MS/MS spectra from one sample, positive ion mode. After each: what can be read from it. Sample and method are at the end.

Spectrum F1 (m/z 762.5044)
strong (>30%): 164.008 [C2H8NNaO4P+] 762.505 [C41H74NNaO8P+ precursor] 621.487 599.502 719.463 [C39H69NaO8P+ (loss of C2H5N)] 120.966 622.488
medium (5-30%): 600.509 720.464 575.502 439.219 184.073 623.487 263.237 [C18H31O+] 457.233 [C21H39NaO7P+] 601.511 721.463
weak (<5%): 639.495 576.505 182.016 145.996 123.118
Annotation: The ion is C41H74NNaO8P+. Likely class: Glycerophospholipids. Retention 11.4 min.

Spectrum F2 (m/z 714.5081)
strong (>30%): 573.488 [C37H65O4+ (loss of C2H8NO4P)] 574.491
medium (5-30%): 575.497 239.236 [C16H31O+]
weak (<5%): 304.267 313.274 335.256 184.074 135.117 95.087 121.101 576.499
Annotation: PE 34:3, C39H72NO8P, [M+H]+; phosphatidylethanolamine by its class-specific fragments. Retention 11.4 min.

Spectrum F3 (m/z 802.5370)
strong (>30%): 146.982 [C2H5NaO4P+] 802.537 [C44H78NNaO8P+ precursor] 619.472 743.466 [C41H69NaO8P+ (loss of C3H9N)] 620.475
medium (5-30%): 597.489 744.463 598.494 621.473 184.073 86.097 [C5H12N+] 745.479 [C41H71NaO8P+ (loss of C3H7N)]
weak (<5%): 465.236 799.487 261.220 147.984 463.224
Annotation: [M+Na]+ of PC 36:5, C44H78NO8P. Retention 12.0 min.

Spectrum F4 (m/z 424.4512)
strong (>30%): 424.451 [C28H58NO+ precursor]
medium (5-30%): 200.201 [C12H26NO+]
weak (<5%): 256.261 228.231 [C14H30NO+ (loss of C14H28)] 172.170 [C10H22NO+] 201.205 257.268 284.293 88.076 [C4H10NO+] 102.092 [C5H12NO+] 130.121 285.295
Annotation: Ion C28H58NO+, likely [M+H]+ of C28H57NO; structure open. Likely class: Fatty Acyls. Retention 11.4 min.
Structure candidates for C28H57NO [M+H]+, most likely first: N-hexadecyldodecanamide, CCCCCCCCCCCCCCCCNC(=O)CCCCCCCCCCC: 0.46 | N-dodecylhexadecanamide, CCCCCCCCCCCCCCCC(=O)NCCCCCCCCCCCC: 0.14 | N-octadecyldecanamide, CCCCCCCCCCCCCCCCCCNC(=O)CCCCCCCCC: 0.07 | N-octylicosanamide, CCCCCCCCCCCCCCCCCCCC(=O)NCCCCCCCC: 0.04 | N-tetradecyltetradecanamide, CCCCCCCCCCCCCCNC(=O)CCCCCCCCCCCCC: 0.03 | other: 0.26

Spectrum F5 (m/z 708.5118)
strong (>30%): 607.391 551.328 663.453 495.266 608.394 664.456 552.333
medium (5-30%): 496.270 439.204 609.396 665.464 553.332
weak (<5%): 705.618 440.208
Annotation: Unassigned. Retention 11.8 min.

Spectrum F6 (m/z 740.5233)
strong (>30%): 599.504 [C39H67O4+ (loss of C2H8NO4P)] 600.507
medium (5-30%): 601.508 263.236 [C18H31O+]
weak (<5%): 337.278 306.279 [C20H36NO+] 135.117 [C10H15+] 121.101 109.102 265.253
Annotation: Lipid: PE 36:4 (C41H74NO8P, [M+H]+). Retention 11.9 min.

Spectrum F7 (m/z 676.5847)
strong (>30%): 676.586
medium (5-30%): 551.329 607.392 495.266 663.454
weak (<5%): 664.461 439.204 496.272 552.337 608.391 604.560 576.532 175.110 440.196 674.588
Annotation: No annotation. Retention 11.8 min.

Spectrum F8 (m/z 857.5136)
strong (>30%): 283.019 [C6H13NaO9P+]
medium (5-30%): 857.515 575.503 284.023 855.509 576.506
weak (<5%): 599.506 [C39H67O4+] 573.488 598.487 597.488
Annotation: Ion C43H79NaO13P+, likely [M+Na]+ of C43H79O13P; structure open. Likely class: Glycerophospholipids. Retention 11.8 min.

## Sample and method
Source given for the study: food metagenome
Mass spectrometer: maXis
Material: Lentils_dry_cooked_NS_as_to_fat_added_in_cooking
Method: C18 RP-UHPLC, positive mode LC-MS/MS, Bruker maXis Impact
Food description: green lentils uncooked
Extract: ethanol
Data set: GFOP - Food - Plate22 grain complex
MassIVE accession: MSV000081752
